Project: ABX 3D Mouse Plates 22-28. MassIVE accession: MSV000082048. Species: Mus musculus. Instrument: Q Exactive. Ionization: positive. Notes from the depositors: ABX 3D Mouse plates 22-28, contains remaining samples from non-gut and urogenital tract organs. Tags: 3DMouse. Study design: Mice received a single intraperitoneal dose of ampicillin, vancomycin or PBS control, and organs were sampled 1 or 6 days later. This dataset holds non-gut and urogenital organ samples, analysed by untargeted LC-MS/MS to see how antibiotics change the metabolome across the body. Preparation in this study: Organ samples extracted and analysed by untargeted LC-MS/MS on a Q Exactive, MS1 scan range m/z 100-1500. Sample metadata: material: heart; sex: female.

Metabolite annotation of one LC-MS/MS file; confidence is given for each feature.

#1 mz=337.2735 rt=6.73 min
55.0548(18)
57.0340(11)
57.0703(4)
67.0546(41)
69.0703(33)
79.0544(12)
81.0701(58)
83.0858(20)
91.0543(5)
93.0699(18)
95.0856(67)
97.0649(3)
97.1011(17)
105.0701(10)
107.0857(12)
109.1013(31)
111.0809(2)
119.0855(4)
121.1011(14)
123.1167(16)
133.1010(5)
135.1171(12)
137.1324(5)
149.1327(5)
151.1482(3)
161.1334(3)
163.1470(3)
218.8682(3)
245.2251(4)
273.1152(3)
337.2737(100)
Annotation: Composition C21H37O3+; not identified further. May be an in-source fragment.
Assigned peaks: 55.0548 = C4H7+; 57.0340 = C3H5O+; 57.0703 = C4H9+; 67.0546 = C5H7+; 69.0703 = C5H9+; 79.0544 = C6H7+; 81.0701 = C6H9+; 83.0858 = C6H11+; 91.0543 = C7H7+; 93.0699 = C7H9+; 95.0856 = C7H11+; 97.0649 = C6H9O+; 97.1011 = C7H13+; 105.0701 = C8H9+; 107.0857 = C8H11+; 109.1013 = C8H13+; 119.0855 = C9H11+; 121.1011 = C9H13+; 123.1167 = C9H15+; 133.1010 = C10H13+; 135.1171 = C10H15+; 137.1324 = C10H17+; 149.1327 = C11H17+; 151.1482 = C11H19+; 161.1334 = C12H17+; 337.2737 = C21H37O3+ precursor

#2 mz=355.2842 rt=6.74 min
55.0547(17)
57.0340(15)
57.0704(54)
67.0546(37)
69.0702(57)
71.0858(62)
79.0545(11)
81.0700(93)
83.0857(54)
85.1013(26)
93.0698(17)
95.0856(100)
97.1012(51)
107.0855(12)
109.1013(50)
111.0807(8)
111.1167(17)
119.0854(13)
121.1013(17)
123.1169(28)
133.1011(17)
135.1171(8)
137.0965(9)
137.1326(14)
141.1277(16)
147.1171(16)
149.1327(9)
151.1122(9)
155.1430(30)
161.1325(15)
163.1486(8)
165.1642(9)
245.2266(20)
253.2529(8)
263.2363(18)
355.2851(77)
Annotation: Composition C21H39O4+; not identified further.
Assigned peaks: 55.0547 = C4H7+; 57.0340 = C3H5O+; 57.0704 = C4H9+; 67.0546 = C5H7+; 69.0702 = C5H9+; 71.0858 = C5H11+; 79.0545 = C6H7+; 81.0700 = C6H9+; 83.0857 = C6H11+; 85.1013 = C6H13+; 93.0698 = C7H9+; 95.0856 = C7H11+; 97.1012 = C7H13+; 107.0855 = C8H11+; 109.1013 = C8H13+; 111.0807 = C7H11O+; 111.1167 = C8H15+; 119.0854 = C9H11+; 121.1013 = C9H13+; 123.1169 = C9H15+; 133.1011 = C10H13+; 135.1171 = C10H15+; 137.0965 = C9H13O+; 137.1326 = C10H17+; 141.1277 = C9H17O+; 147.1171 = C11H15+; 149.1327 = C11H17+; 151.1122 = C10H15O+; 155.1430 = C10H19O+; 161.1325 = C12H17+; 163.1486 = C12H19+; 165.1642 = C12H21+; 245.2266 = C18H29+; 253.2529 = C17H33O+; 263.2363 = C18H31O+ loss of C3H8O3; 355.2851 = C21H39O4+ precursor

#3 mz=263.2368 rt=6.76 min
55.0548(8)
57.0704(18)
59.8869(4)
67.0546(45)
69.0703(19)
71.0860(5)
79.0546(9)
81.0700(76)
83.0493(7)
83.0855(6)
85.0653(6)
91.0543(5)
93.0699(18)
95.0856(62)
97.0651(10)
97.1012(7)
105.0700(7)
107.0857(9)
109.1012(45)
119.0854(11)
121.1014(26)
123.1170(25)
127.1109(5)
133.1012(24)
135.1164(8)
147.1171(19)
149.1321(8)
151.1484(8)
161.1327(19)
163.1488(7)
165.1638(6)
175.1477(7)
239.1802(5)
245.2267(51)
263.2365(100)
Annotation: Composition C18H31O+; not identified further. Likely class: Fatty Acyls.
Assigned peaks: 55.0548 = C4H7+; 57.0704 = C4H9+; 67.0546 = C5H7+; 69.0703 = C5H9+; 71.0860 = C5H11+; 79.0546 = C6H7+; 81.0700 = C6H9+; 83.0493 = C5H7O+; 83.0855 = C6H11+; 85.0653 = C5H9O+; 91.0543 = C7H7+; 93.0699 = C7H9+; 95.0856 = C7H11+; 97.0651 = C6H9O+; 97.1012 = C7H13+; 105.0700 = C8H9+; 107.0857 = C8H11+; 109.1012 = C8H13+; 119.0854 = C9H11+; 121.1014 = C9H13+; 123.1170 = C9H15+; 127.1109 = C8H15O+; 133.1012 = C10H13+; 135.1164 = C10H15+; 147.1171 = C11H15+; 149.1321 = C11H17+; 151.1484 = C11H19+; 161.1327 = C12H17+; 163.1488 = C12H19+; 165.1638 = C12H21+ loss of C6H10O; 175.1477 = C13H19+ loss of C5H12O; 245.2267 = C18H29+ loss of H2O; 263.2365 = C18H31O+ precursor

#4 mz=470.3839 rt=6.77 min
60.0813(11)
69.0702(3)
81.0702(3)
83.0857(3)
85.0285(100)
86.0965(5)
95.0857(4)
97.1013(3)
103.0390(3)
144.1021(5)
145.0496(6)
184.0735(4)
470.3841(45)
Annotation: acylcarnitine; CAR 20:1;O; C27H51NO5; [M+H]+. Only the carbons, unsaturation and extra oxygens of the chain are known.
Assigned peaks: 60.0813 = C3H10N+; 85.0285 = C4H5O2+; 86.0965 = C5H12N+; 144.1021 = C7H14NO2+; 145.0496 = C6H9O4+; 470.3841 = C27H52NO5+ precursor

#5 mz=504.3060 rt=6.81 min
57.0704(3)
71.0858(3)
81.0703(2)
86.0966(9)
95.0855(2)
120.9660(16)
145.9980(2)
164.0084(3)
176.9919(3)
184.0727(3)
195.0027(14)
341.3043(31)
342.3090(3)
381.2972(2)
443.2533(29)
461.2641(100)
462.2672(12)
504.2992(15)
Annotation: Lipid LPE 18:0 (C23H48NO7P, [M+Na]+), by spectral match.
Assigned peaks: 145.9980 = C2H6NNaO3P+; 164.0084 = C2H8NNaO4P+; 176.9919 = C3H7NaO5P+; 195.0027 = C3H9NaO6P+; 341.3043 = C21H41O3+; 381.2972 = C21H42NaO4+; 443.2533 = C21H41NaO6P+ loss of C2H7NO; 461.2641 = C21H43NaO7P+ loss of C2H5N

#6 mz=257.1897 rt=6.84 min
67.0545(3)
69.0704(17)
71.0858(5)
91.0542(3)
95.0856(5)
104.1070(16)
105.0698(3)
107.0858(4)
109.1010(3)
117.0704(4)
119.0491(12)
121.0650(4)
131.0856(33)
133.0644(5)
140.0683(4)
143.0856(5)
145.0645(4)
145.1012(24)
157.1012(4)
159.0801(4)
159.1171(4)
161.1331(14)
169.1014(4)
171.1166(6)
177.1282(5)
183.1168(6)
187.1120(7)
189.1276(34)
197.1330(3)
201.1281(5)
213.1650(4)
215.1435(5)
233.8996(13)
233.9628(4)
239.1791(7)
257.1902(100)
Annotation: Composition C18H25O+; not identified further.
Assigned peaks: 67.0545 = C5H7+; 69.0704 = C5H9+; 71.0858 = C5H11+; 91.0542 = C7H7+; 95.0856 = C7H11+; 105.0698 = C8H9+; 107.0858 = C8H11+; 109.1010 = C8H13+; 117.0704 = C9H9+; 119.0491 = C8H7O+; 121.0650 = C8H9O+; 131.0856 = C10H11+; 133.0644 = C9H9O+; 143.0856 = C11H11+; 145.0645 = C10H9O+; 145.1012 = C11H13+; 157.1012 = C12H13+; 159.0801 = C11H11O+ loss of C7H14; 159.1171 = C12H15+ loss of C6H10O; 161.1331 = C12H17+ loss of C6H8O; 169.1014 = C13H13+ loss of C5H12O; 171.1166 = C13H15+ loss of C5H10O; 177.1282 = C12H17O+ loss of C6H8; 183.1168 = C14H15+ loss of C4H10O; 187.1120 = C13H15O+ loss of C5H10; 189.1276 = C13H17O+ loss of C5H8; 197.1330 = C15H17+ loss of C3H8O; 201.1281 = C14H17O+ loss of C4H8; 215.1435 = C15H19O+ loss of C3H6; 239.1791 = C18H23+ loss of H2O; 257.1902 = C18H25O+ precursor

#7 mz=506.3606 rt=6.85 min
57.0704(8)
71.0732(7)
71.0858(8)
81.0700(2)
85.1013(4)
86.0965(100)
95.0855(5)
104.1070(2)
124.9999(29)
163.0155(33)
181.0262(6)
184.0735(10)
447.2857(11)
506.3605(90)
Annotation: Composition C26H53NO6P+; not identified further. Likely class: Glycerophospholipids.
Assigned peaks: 57.0704 = C4H9+; 71.0858 = C5H11+; 85.1013 = C6H13+; 86.0965 = C5H12N+; 95.0855 = C7H11+; 124.9999 = C2H6O4P+; 163.0155 = C5H8O4P+; 181.0262 = C5H10O5P+; 184.0735 = C5H15NO4P+; 447.2857 = C23H44O6P+ loss of C3H9N; 506.3605 = C26H53NO6P+ precursor

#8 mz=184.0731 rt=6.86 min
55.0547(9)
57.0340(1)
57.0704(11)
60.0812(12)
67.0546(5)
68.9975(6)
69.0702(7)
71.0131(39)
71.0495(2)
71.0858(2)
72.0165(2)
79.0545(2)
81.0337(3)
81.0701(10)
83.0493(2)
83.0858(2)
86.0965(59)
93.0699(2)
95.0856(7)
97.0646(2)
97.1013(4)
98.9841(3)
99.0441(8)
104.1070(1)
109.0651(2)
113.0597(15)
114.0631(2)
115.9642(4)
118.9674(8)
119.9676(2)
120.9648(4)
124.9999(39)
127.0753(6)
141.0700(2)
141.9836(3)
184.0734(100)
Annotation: Composition C5H15NO4P+; not identified further.
Assigned peaks: 55.0547 = C4H7+; 57.0704 = C4H9+; 60.0812 = C3H10N+; 67.0546 = C5H7+; 69.0702 = C5H9+; 81.0337 = C5H5O+; 86.0965 = C5H12N+ loss of H3PO4; 98.9841 = H4O4P+ loss of C5H11N; 124.9999 = C2H6O4P+ loss of C3H9N; 184.0734 = C5H15NO4P+ precursor

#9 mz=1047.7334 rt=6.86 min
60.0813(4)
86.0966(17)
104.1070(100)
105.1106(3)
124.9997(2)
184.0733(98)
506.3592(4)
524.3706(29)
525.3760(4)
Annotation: Composition C52H109N2O14P2+; not identified further. Likely class: Glycerophospholipids.
Assigned peaks: 60.0813 = C3H10N+; 86.0966 = C5H12N+; 104.1070 = C5H14NO+; 184.0733 = C5H15NO4P+

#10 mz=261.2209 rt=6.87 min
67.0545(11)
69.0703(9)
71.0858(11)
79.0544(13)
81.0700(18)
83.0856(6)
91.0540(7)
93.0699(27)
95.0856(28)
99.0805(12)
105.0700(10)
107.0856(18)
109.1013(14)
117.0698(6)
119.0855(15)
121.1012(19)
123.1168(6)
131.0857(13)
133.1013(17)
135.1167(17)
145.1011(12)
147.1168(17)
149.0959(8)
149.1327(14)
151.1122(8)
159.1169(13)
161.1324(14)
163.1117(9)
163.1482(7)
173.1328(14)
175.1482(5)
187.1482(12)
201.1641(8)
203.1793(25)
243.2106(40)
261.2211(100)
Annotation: Composition C18H29O+; not identified further.
Assigned peaks: 67.0545 = C5H7+; 69.0703 = C5H9+; 71.0858 = C5H11+; 79.0544 = C6H7+; 81.0700 = C6H9+; 83.0856 = C6H11+; 91.0540 = C7H7+; 93.0699 = C7H9+; 95.0856 = C7H11+; 99.0805 = C6H11O+; 105.0700 = C8H9+; 107.0856 = C8H11+; 109.1013 = C8H13+; 117.0698 = C9H9+; 119.0855 = C9H11+; 121.1012 = C9H13+; 123.1168 = C9H15+; 131.0857 = C10H11+; 133.1013 = C10H13+; 135.1167 = C10H15+; 145.1011 = C11H13+; 147.1168 = C11H15+; 149.0959 = C10H13O+; 149.1327 = C11H17+; 151.1122 = C10H15O+; 159.1169 = C12H15+; 161.1324 = C12H17+; 163.1117 = C11H15O+ loss of C7H14; 163.1482 = C12H19+ loss of C6H10O; 173.1328 = C13H17+ loss of C5H12O; 175.1482 = C13H19+ loss of C5H10O; 187.1482 = C14H19+ loss of C4H10O; 201.1641 = C15H21+ loss of C3H8O; 203.1793 = C15H23+ loss of C3H6O; 243.2106 = C18H27+ loss of H2O; 261.2211 = C18H29O+ precursor

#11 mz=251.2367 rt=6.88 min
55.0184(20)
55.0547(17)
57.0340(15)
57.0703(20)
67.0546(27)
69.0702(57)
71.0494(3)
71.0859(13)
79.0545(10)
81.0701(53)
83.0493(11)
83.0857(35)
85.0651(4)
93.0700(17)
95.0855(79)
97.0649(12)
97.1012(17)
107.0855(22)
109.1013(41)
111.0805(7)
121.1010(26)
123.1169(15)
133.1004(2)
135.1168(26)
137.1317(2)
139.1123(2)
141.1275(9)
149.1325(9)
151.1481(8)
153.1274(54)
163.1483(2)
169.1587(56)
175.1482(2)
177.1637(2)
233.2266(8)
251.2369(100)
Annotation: Likely formula C17H30O ([M+H]+, ion C17H31O+). Likely class: Organooxygen compounds.
Chance of each structure for C17H30O [M+H]+: CCCCCCCCC(=O)C=CC1CCCCC1 (in silico), p=0.11; none of these, p=0.89
Assigned peaks: 55.0184 = C3H3O+; 55.0547 = C4H7+; 57.0340 = C3H5O+; 57.0703 = C4H9+; 67.0546 = C5H7+; 69.0702 = C5H9+; 71.0494 = C4H7O+; 71.0859 = C5H11+; 79.0545 = C6H7+; 81.0701 = C6H9+; 83.0493 = C5H7O+; 83.0857 = C6H11+; 85.0651 = C5H9O+; 93.0700 = C7H9+; 95.0855 = C7H11+; 97.0649 = C6H9O+; 97.1012 = C7H13+; 107.0855 = C8H11+; 109.1013 = C8H13+; 111.0805 = C7H11O+; 121.1010 = C9H13+; 123.1169 = C9H15+; 135.1168 = C10H15+; 141.1275 = C9H17O+; 149.1325 = C11H17+; 151.1481 = C11H19+; 153.1274 = C10H17O+ loss of C7H14; 169.1587 = C11H21O+ loss of C6H10; 233.2266 = C17H29+ loss of H2O; 251.2369 = C17H31O+ precursor

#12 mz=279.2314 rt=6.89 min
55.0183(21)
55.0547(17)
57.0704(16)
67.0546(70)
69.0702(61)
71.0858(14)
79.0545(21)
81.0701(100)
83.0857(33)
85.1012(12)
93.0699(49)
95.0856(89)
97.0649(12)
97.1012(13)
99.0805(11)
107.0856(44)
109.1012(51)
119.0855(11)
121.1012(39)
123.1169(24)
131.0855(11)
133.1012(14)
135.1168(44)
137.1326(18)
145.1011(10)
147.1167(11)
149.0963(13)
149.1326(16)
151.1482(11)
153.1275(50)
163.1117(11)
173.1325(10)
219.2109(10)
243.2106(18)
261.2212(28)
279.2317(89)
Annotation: Composition C18H31O2+; not identified further. Likely class: Fatty Acyls.
Assigned peaks: 55.0183 = C3H3O+; 55.0547 = C4H7+; 57.0704 = C4H9+; 67.0546 = C5H7+; 69.0702 = C5H9+; 71.0858 = C5H11+; 79.0545 = C6H7+; 81.0701 = C6H9+; 83.0857 = C6H11+; 85.1012 = C6H13+; 93.0699 = C7H9+; 95.0856 = C7H11+; 97.0649 = C6H9O+; 97.1012 = C7H13+; 99.0805 = C6H11O+; 107.0856 = C8H11+; 109.1012 = C8H13+; 119.0855 = C9H11+; 121.1012 = C9H13+; 123.1169 = C9H15+; 131.0855 = C10H11+; 133.1012 = C10H13+; 135.1168 = C10H15+; 137.1326 = C10H17+; 145.1011 = C11H13+; 147.1167 = C11H15+; 149.0963 = C10H13O+; 149.1326 = C11H17+; 151.1482 = C11H19+; 153.1275 = C10H17O+; 163.1117 = C11H15O+; 219.2109 = C16H27+ loss of C2H4O2; 243.2106 = C18H27+ loss of 2 H2O; 261.2212 = C18H29O+ loss of H2O; 279.2317 = C18H31O2+ precursor

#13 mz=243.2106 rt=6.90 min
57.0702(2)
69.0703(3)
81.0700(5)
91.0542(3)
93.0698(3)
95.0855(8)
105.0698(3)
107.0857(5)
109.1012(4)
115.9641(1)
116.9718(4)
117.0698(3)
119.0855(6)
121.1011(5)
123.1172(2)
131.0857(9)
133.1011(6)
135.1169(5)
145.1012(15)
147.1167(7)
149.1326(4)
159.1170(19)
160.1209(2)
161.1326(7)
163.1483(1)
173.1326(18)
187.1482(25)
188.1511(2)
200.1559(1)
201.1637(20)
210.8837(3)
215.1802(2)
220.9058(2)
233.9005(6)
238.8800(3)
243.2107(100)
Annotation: Composition C18H27+; not identified further.
Chance of each structure: CC(=CCO)C1=CC2=C(CCCC1)CCCC2(C)C as [M+H-H2O]+, p=0.06; CC1=CCC2(O)C(C)(C)C3CC1C2(C)CC3=C(C)C as [M+H-H2O]+, p=0.04; C=C1C=C2CCC3CCCC2(C3C)C2C1C2(C)C as [M+H]+, p=0.03; none of these, p=0.87
Assigned peaks: 57.0702 = C4H9+; 69.0703 = C5H9+; 81.0700 = C6H9+; 91.0542 = C7H7+; 93.0698 = C7H9+; 95.0855 = C7H11+; 105.0698 = C8H9+; 107.0857 = C8H11+; 109.1012 = C8H13+; 117.0698 = C9H9+; 119.0855 = C9H11+; 121.1011 = C9H13+; 123.1172 = C9H15+; 131.0857 = C10H11+; 133.1011 = C10H13+; 135.1169 = C10H15+; 145.1012 = C11H13+ loss of C7H14; 147.1167 = C11H15+ loss of C7H12; 149.1326 = C11H17+ loss of C7H10; 159.1170 = C12H15+ loss of C6H12; 161.1326 = C12H17+ loss of C6H10; 163.1483 = C12H19+ loss of C6H8; 173.1326 = C13H17+ loss of C5H10; 187.1482 = C14H19+ loss of C4H8; 201.1637 = C15H21+ loss of C3H6; 215.1802 = C16H23+ loss of C2H4; 243.2107 = C18H27+ precursor

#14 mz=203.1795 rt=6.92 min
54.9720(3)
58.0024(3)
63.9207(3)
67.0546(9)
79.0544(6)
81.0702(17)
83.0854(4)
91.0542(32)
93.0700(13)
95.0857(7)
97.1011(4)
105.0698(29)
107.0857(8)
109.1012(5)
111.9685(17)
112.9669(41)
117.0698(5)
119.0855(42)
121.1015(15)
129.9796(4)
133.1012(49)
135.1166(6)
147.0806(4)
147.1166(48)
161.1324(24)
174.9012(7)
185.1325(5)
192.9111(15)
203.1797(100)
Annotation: Composition C15H23+; not identified further.
Assigned peaks: 67.0546 = C5H7+; 79.0544 = C6H7+; 81.0702 = C6H9+; 83.0854 = C6H11+; 91.0542 = C7H7+; 93.0700 = C7H9+; 95.0857 = C7H11+; 97.1011 = C7H13+; 105.0698 = C8H9+ loss of C7H14; 107.0857 = C8H11+ loss of C7H12; 109.1012 = C8H13+ loss of C7H10; 117.0698 = C9H9+ loss of C6H14; 119.0855 = C9H11+ loss of C6H12; 121.1015 = C9H13+ loss of C6H10; 133.1012 = C10H13+ loss of C5H10; 135.1166 = C10H15+ loss of C5H8; 147.1166 = C11H15+ loss of C4H8; 161.1324 = C12H17+ loss of C3H6; 203.1797 = C15H23+ precursor

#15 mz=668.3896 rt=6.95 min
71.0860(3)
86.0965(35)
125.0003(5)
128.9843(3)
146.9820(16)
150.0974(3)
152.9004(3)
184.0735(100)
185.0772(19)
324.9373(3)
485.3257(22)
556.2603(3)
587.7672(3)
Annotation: Composition C33H60NNaO9P+; not identified further. Likely class: Glycerophospholipids.
Assigned peaks: 86.0965 = C5H12N+; 146.9820 = C2H5NaO4P+

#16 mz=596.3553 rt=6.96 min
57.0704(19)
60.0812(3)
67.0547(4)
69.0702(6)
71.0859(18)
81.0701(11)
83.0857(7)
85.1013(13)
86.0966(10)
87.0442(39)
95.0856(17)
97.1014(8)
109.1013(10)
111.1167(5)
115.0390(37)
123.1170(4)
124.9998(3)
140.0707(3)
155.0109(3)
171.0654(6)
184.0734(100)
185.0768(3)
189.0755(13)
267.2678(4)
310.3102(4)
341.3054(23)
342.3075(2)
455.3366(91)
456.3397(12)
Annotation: Composition C28H55NO10P+; not identified further. Likely class: Glycerophospholipids.
Assigned peaks: 57.0704 = C4H9+; 67.0547 = C5H7+; 69.0702 = C5H9+; 71.0859 = C5H11+; 81.0701 = C6H9+; 83.0857 = C6H11+; 85.1013 = C6H13+; 86.0966 = C5H12N+; 87.0442 = C4H7O2+; 95.0856 = C7H11+; 97.1014 = C7H13+; 109.1013 = C8H13+; 111.1167 = C8H15+; 115.0390 = C5H7O3+; 123.1170 = C9H15+; 171.0654 = C8H11O4+; 184.0734 = C5H15NO4P+; 189.0755 = C8H13O5+; 267.2678 = C18H35O+; 310.3102 = C20H40NO+; 341.3054 = C21H41O3+; 455.3366 = C26H47O6+

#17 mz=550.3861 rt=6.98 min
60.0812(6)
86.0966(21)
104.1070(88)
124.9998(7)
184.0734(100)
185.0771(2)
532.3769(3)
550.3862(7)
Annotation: Lipid: LPC 20:1 (C28H56NO7P, [M+H]+).
Assigned peaks: 60.0812 = C3H10N+; 86.0966 = C5H12N+; 104.1070 = C5H14NO+; 124.9998 = C2H6O4P+; 184.0734 = C5H15NO4P+; 550.3862 = C28H57NO7P+ precursor

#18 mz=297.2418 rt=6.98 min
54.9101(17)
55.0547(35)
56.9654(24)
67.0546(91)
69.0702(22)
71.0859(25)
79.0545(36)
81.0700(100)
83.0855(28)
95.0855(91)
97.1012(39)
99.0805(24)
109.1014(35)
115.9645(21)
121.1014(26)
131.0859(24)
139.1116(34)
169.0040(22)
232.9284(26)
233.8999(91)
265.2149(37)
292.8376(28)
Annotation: Composition C18H33O3+; not identified further. Likely class: Fatty Acyls.
Assigned peaks: 55.0547 = C4H7+; 67.0546 = C5H7+; 69.0702 = C5H9+; 71.0859 = C5H11+; 79.0545 = C6H7+; 81.0700 = C6H9+; 83.0855 = C6H11+; 95.0855 = C7H11+; 97.1012 = C7H13+; 99.0805 = C6H11O+; 109.1014 = C8H13+; 121.1014 = C9H13+; 131.0859 = C10H11+; 139.1116 = C9H15O+
